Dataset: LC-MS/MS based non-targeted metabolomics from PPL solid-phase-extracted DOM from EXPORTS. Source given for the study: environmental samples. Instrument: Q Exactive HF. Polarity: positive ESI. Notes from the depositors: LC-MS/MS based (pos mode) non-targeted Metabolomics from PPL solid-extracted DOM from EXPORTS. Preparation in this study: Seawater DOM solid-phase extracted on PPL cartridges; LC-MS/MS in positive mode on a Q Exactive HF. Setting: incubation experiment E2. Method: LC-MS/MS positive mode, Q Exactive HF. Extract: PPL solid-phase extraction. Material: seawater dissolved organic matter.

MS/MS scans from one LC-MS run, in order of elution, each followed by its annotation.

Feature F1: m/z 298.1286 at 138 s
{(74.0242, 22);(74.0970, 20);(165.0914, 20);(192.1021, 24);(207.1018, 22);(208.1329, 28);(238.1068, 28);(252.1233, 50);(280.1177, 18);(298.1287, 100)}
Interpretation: Ion C14H20NO6+, likely [M+H]+ of C14H19NO6; structure open. Class: Carboxylic acids and derivatives.
Fragment ions: 298.1287: precursor; 252.1233: C13H18NO4+; 208.1329: C12H18NO2+; 207.1018: C12H15O3+; 192.1021: C11H14NO2+; 165.0914: C10H13O2+; 74.0970: C4H12N+; 74.0242: C2H4NO2+

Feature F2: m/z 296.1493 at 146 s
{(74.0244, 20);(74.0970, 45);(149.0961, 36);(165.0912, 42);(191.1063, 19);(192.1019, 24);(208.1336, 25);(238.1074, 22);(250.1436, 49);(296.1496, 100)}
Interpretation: Ion C15H22NO5+, likely [M+H]+ of C15H21NO5; structure open.
Fragment ions: 296.1496: precursor; 250.1436: C14H20NO3+; 238.1074: C12H16NO4+; 208.1336: C12H18NO2+; 192.1019: C11H14NO2+; 191.1063: C12H15O2+; 165.0912: C10H13O2+; 149.0961: C10H13O+; 74.0970: C4H12N+; 74.0244: C2H4NO2+

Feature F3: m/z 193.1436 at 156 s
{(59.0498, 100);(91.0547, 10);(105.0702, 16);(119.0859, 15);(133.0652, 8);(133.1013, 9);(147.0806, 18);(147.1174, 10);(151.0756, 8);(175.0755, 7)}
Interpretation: Ion C9H21O4+, likely [M+H]+ of C9H20O4; structure open. Class: Organooxygen compounds.
Ranked candidates for C9H20O4 [M+H]+: 2-[2-(2-hydroxypropoxy)propoxy]propan-1-ol, CC(O)COC(C)COC(C)CO (0.33); 3-[3-(3-hydroxypropoxy)propoxy]propan-1-ol, OCCCOCCCOCCCO (0.07); something else (0.60)
Fragment ions: 105.0702: C8H9+; 91.0547: C7H7+; 59.0498: C3H7O+

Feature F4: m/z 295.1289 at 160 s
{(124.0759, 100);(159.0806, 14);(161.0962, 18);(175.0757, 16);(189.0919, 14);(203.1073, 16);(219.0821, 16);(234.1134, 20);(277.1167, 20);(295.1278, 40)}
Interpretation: Ion formula C14H19N2O5+; adduct and structure open.
Fragment ions: 295.1278: precursor; 234.1134: C13H16NO3+; 203.1073: C13H15O2+; 189.0919: C12H13O2+; 175.0757: C11H11O2+; 161.0962: C11H13O+; 159.0806: C11H11O+; 124.0759: C7H10NO+

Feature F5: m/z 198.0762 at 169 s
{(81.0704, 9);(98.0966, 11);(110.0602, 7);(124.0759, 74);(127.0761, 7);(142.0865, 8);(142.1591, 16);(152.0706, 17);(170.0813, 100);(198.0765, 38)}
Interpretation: Ion formula C9H12NO4+; adduct and structure open.
Fragment ions: 198.0765: precursor; 170.0813: C8H12NO3+; 152.0706: C8H10NO2+; 142.0865: C7H12NO2+; 127.0761: C7H11O2+; 124.0759: C7H10NO+; 110.0602: C6H8NO+; 98.0966: C6H12N+; 81.0704: C6H9+

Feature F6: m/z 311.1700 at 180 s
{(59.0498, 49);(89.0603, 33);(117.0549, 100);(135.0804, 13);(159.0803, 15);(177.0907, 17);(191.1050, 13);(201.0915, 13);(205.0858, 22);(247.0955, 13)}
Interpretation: Ion C13H27O8+, likely [M+H]+ of C13H26O8; structure open.
Ranked candidates for C13H26O8 [M+H]+: COC(=O)COCCOCCOCCOCCOCCO (0.15); something else (0.85)
Fragment ions: 177.0907: C11H13O2+; 159.0803: C11H11O+; 135.0804: C9H11O+; 117.0549: C5H9O3+; 89.0603: C4H9O2+; 59.0498: C3H7O+

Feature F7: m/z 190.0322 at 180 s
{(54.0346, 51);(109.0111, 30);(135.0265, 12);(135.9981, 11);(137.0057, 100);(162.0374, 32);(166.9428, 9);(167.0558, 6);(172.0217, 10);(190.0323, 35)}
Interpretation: Ion formula C10H8NOS+; adduct and structure open.
Ranked candidates: 2-(2-cyanoethylsulfanyl)benzoic acid, N#CCCSc1ccccc1C(=O)O as [M+H-H2O]+ (0.30); 4-oxo-2,3-dihydrothiochromene-3-carbonitrile, N#CC1CSc2ccccc2C1=O as [M+H]+ (0.04); something else (0.66)
Fragment ions: 190.0323: precursor; 172.0217: C10H6NS+; 162.0374: C9H8NS+; 137.0057: C7H5OS+; 135.9981: C7H4OS+•; 135.0265: C8H7S+; 109.0111: C6H5S+; 54.0346: C3H4N+

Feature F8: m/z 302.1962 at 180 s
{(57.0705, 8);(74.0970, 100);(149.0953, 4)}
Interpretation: Ion formula C15H28NO5+; adduct and structure open.
Fragment ions: 74.0970: C4H12N+; 57.0705: C4H9+

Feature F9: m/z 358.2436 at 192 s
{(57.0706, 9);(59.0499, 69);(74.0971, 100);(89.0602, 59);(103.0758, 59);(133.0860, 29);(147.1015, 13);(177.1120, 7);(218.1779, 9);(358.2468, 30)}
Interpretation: Ion formula C15H36NO8+; adduct and structure open. Class: Organooxygen compounds.
Fragment ions: 358.2468: precursor; 177.1120: C8H17O4+; 147.1015: C7H15O3+; 133.0860: C6H13O3+; 103.0758: C5H11O2+; 89.0602: C4H9O2+; 59.0499: C3H7O+; 57.0706: C4H9+

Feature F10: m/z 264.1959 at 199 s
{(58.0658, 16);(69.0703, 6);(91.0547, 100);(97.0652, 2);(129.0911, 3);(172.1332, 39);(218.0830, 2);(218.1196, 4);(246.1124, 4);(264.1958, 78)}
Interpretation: Ion C16H26NO2+, likely [M]+ of C16H26NO2; structure open.
Ranked candidates: COC(=O)CCCCC[N+](C)(C)Cc1ccccc1 as [M]+ (in silico) (0.21); methyl 6-[benzyl(ethyl)amino]hexanoate, CCN(CCCCCC(=O)OC)Cc1ccccc1 as [M+H]+ (0.09); something else (0.70)
Fragment ions: 264.1958: precursor; 172.1332: C9H18NO2+; 91.0547: C7H7+; 69.0703: C5H9+; 58.0658: C3H8N+

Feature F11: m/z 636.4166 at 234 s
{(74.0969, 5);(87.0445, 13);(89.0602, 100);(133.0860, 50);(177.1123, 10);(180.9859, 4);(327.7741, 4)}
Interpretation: Ion C28H62NO14+, likely [M+NH4]+ of C28H58O14; structure open. Class: Organooxygen compounds.
Ranked candidates for C28H58O14 [M+NH4]+: CCOCCOCCOCCOCCOCCOCCOCCOCCOCCOCCOCCOCCOCCO (0.19); OCCOCCOCCOCCOCCOCCOCCCCOCCOCCOCCOCCOCCOCCO (in silico) (0.13); something else (0.68)
Fragment ions: 177.1123: C8H17O4+; 133.0860: C6H13O3+; 89.0602: C4H9O2+; 87.0445: C4H7O2+

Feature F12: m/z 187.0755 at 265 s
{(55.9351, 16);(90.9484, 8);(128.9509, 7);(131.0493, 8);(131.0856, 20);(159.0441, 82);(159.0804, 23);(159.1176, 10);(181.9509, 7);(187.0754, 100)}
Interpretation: Ion formula C12H11O2+; adduct and structure open.
Fragment ions: 187.0754: precursor; 159.0804: C11H11O+; 159.0441: C10H7O2+; 131.0856: C10H11+; 131.0493: C9H7O+

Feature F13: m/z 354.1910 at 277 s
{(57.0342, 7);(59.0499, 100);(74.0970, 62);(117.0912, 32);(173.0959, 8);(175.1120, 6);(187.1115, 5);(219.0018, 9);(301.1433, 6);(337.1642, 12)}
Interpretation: Ion formula C18H28NO6+; adduct and structure open.
Fragment ions: 187.1115: C13H15O+; 175.1120: C12H15O+; 173.0959: C12H13O+; 117.0912: C6H13O2+; 59.0499: C3H7O+; 57.0342: C3H5O+

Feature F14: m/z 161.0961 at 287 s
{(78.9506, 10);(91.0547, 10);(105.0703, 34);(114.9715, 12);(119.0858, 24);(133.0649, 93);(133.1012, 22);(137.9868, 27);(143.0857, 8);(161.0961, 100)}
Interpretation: Ion formula C11H13O+; adduct and structure open.
Fragment ions: 161.0961: precursor; 143.0857: C11H11+; 133.1012: C10H13+; 133.0649: C9H9O+; 119.0858: C9H11+; 105.0703: C8H9+; 91.0547: C7H7+

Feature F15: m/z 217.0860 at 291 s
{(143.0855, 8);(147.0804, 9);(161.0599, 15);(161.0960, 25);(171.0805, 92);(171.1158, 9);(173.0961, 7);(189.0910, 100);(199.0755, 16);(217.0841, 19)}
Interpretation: Ion formula C13H13O3+; adduct and structure open.
Fragment ions: 217.0841: precursor; 199.0755: C13H11O2+; 189.0910: C12H13O2+; 173.0961: C12H13O+; 171.0805: C12H11O+; 161.0960: C11H13O+; 161.0599: C10H9O2+; 147.0804: C10H11O+; 143.0855: C11H11+

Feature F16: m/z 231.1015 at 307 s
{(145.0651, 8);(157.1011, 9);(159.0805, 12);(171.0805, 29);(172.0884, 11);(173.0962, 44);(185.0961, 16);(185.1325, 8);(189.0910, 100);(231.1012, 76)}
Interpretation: Ion formula C14H15O3+; adduct and structure open.
Fragment ions: 231.1012: precursor; 189.0910: C12H13O2+; 185.0961: C13H13O+; 173.0962: C12H13O+; 172.0884: C12H12O+•; 171.0805: C12H11O+; 159.0805: C11H11O+; 157.1011: C12H13+; 145.0651: C10H9O+

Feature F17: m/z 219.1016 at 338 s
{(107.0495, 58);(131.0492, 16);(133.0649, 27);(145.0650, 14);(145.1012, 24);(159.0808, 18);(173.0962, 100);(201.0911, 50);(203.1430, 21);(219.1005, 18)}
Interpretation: Ion formula C13H15O3+; adduct and structure open.
Fragment ions: 219.1005: precursor; 201.0911: C13H13O2+; 173.0962: C12H13O+; 159.0808: C11H11O+; 145.1012: C11H13+; 145.0650: C10H9O+; 133.0649: C9H9O+; 131.0492: C9H7O+; 107.0495: C7H7O+

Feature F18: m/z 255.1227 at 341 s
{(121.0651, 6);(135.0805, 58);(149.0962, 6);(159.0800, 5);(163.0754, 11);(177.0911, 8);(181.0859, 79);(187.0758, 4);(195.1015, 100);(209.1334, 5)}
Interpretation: Ion C13H19O5+, likely [M+H]+ of C13H18O5; structure open.
Fragment ions: 195.1015: C11H15O3+; 187.0758: C12H11O2+; 181.0859: C10H13O3+; 177.0911: C11H13O2+; 163.0754: C10H11O2+; 159.0800: C11H11O+; 149.0962: C10H13O+; 135.0805: C9H11O+; 121.0651: C8H9O+

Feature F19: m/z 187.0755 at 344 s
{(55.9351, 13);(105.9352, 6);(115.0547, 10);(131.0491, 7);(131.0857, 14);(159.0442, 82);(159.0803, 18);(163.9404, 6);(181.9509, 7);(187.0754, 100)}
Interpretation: Ion formula C12H11O2+; adduct and structure open.
Fragment ions: 187.0754: precursor; 159.0803: C11H11O+; 159.0442: C10H7O2+; 131.0857: C10H11+; 131.0491: C9H7O+; 115.0547: C9H7+

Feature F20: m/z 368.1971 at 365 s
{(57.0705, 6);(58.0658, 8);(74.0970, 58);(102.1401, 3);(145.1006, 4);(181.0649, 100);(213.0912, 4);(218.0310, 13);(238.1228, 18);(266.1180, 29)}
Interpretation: Tentative composition C21H26N3O3+.
Fragment ions: 266.1180: C17H16NO2+; 238.1228: C16H16NO+; 181.0649: C13H9O+; 74.0970: C4H12N+; 58.0658: C3H8N+; 57.0705: C4H9+

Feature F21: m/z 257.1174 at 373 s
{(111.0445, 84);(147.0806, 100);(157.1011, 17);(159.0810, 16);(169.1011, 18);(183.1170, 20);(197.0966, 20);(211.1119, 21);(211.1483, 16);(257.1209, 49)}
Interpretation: Ion formula C16H17O3+; adduct and structure open.
Fragment ions: 257.1209: precursor; 211.1119: C15H15O+; 197.0966: C14H13O+; 183.1170: C14H15+; 169.1011: C13H13+; 159.0810: C11H11O+; 157.1011: C12H13+; 147.0806: C10H11O+; 111.0445: C6H7O2+

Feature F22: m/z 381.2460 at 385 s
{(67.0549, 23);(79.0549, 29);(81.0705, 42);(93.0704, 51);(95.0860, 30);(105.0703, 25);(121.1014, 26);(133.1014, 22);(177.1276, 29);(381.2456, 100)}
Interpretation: Level 4: C22H37O3S+.
Fragment ions: 381.2456: precursor; 177.1276: C12H17O+; 133.1014: C10H13+; 121.1014: C9H13+; 105.0703: C8H9+; 95.0860: C7H11+; 93.0704: C7H9+; 81.0705: C6H9+; 79.0549: C6H7+; 67.0549: C5H7+

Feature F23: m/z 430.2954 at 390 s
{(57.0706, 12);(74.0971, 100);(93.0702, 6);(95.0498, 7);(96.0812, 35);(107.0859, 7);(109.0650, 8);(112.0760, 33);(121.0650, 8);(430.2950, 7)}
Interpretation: Ion formula C26H40NO4+; adduct and structure open.
Fragment ions: 430.2950: precursor; 121.0650: C8H9O+; 112.0760: C6H10NO+; 109.0650: C7H9O+; 107.0859: C8H11+; 96.0812: C6H10N+; 95.0498: C6H7O+; 93.0702: C7H9+; 74.0971: C4H12N+; 57.0706: C4H9+

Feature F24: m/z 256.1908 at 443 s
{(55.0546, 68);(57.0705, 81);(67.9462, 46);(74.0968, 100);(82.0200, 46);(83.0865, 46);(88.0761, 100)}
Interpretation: Ion formula C14H26NO3+; adduct and structure open.
Fragment ions: 88.0761: C4H10NO+; 83.0865: C6H11+; 74.0968: C4H12N+; 57.0705: C4H9+; 55.0546: C4H7+

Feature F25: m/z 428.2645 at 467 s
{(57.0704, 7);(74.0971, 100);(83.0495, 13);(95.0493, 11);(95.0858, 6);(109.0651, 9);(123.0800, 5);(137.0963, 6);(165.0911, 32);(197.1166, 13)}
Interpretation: Ion formula C22H38NO7+; adduct and structure open.
Fragment ions: 165.0911: C10H13O2+; 137.0963: C9H13O+; 123.0800: C8H11O+; 109.0651: C7H9O+; 95.0858: C7H11+; 95.0493: C6H7O+; 83.0495: C5H7O+; 74.0971: C4H12N+; 57.0704: C4H9+

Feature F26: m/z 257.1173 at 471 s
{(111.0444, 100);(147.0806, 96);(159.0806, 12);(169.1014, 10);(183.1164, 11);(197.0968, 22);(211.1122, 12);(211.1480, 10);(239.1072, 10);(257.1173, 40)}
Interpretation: Ion formula C16H17O3+; adduct and structure open.
Fragment ions: 257.1173: precursor; 239.1072: C16H15O2+; 211.1122: C15H15O+; 197.0968: C14H13O+; 183.1164: C14H15+; 169.1014: C13H13+; 159.0806: C11H11O+; 147.0806: C10H11O+; 111.0444: C6H7O2+

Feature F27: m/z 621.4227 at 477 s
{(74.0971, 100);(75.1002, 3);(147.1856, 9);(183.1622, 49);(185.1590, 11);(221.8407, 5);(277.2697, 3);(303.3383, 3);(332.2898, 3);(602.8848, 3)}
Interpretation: Unknown.

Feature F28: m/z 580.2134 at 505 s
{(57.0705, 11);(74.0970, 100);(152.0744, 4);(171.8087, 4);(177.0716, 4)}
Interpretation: Level 4: C25H28F3N7O6 | [M+H]+.
Fragment ions: 74.0970: C4H12N+; 57.0705: C4H9+

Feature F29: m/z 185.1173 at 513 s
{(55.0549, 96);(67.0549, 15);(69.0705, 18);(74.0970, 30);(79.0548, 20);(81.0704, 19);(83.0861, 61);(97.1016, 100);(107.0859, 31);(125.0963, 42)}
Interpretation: Ion formula C10H17O3+; adduct and structure open.
Ranked candidates for C10H18O4 [M+H-H2O]+: COC(=O)CCCCCCCC(=O)O (0.22); Sebacic acid, O=C(O)CCCCCCCCC(=O)O (0.04); something else (0.74)
Fragment ions: 125.0963: C8H13O+; 107.0859: C8H11+; 97.1016: C7H13+; 83.0861: C6H11+; 81.0704: C6H9+; 79.0548: C6H7+; 69.0705: C5H9+; 67.0549: C5H7+; 55.0549: C4H7+

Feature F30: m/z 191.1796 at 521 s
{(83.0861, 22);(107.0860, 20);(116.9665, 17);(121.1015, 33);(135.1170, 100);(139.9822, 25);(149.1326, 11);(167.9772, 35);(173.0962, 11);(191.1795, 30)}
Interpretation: Ion formula C14H23+; adduct and structure open.
Fragment ions: 191.1795: precursor; 149.1326: C11H17+; 135.1170: C10H15+; 121.1015: C9H13+; 107.0860: C8H11+; 83.0861: C6H11+
